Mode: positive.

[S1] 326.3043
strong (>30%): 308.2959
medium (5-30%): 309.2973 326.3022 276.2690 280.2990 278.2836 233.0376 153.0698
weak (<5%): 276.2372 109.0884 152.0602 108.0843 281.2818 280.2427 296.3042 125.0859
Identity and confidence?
The ion is C20H40NO2+. Estimated probability 0.98. RT 319 s.
Annotated peaks: 276.2690 C19H34N+ loss of CH6O2; 278.2836 C19H36N+ loss of CH4O2; 280.2990 C19H38N+ loss of CH2O2; 308.2959 C20H38NO+ loss of H2O; 326.3022 C20H40NO2+ precursor

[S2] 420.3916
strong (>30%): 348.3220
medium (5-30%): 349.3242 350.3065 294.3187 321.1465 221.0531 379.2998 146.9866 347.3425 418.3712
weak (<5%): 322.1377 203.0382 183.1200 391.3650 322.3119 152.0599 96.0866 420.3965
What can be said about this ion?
Unassigned. RT 372 s.

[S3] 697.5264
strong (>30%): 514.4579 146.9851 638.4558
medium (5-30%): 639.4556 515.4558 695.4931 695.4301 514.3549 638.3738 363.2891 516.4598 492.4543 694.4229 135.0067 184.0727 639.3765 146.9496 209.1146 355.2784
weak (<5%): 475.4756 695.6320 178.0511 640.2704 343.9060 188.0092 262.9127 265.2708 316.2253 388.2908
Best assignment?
Ion C37H75N2NaO6P+, likely [M+Na]+ of C37H75N2O6P; structure open. Estimated probability 0.93. RT 484 s.
Annotated peaks: 146.9851 C4H4O4P+; 638.4558 C34H66NNaO6P+ loss of C3H9N

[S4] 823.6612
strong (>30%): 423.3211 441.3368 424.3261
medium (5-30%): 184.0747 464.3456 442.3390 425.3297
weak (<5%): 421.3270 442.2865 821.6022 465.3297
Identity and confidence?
The ion is C54H88NaO4+. Class: Steroids and steroid derivatives. Estimated probability 0.94. RT 481 s.
Chance of each structure for C27H44O2 [2M+Na]+: 30% 7-Oxocholesterol, CC(C)CCCC(C)C1CCC2C3C(=O)C=C4CC(O)CCC4(C)C3CCC12C; 4% CC(C)CCCC(C)C1CCC2C3CC(O)C4=CC(=O)CCC4(C)C3CCC12C; 66% other

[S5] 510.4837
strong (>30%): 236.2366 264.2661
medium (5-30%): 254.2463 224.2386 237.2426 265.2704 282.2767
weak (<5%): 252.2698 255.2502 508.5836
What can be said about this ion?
[M+H]+ of Cer 32:1;O2, C32H63NO3 (rule-based lipid annotation). Only the total of carbons and double bonds is known. RT 534 s.
Annotated peaks: 224.2386 C15H30N+; 236.2366 C16H30N+; 252.2698 C17H34N+; 254.2463 C16H32NO+; 264.2661 C18H34N+; 282.2767 C18H36NO+

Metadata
Source given for the study: animalia
MS platform: maXis
Preparation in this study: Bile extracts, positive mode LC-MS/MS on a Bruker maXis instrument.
Material: bile
Method: positive mode LC-MS/MS, maXis
Dataset: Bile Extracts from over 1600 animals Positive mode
Keywords: Bile Acids, Animals, Bile Salts
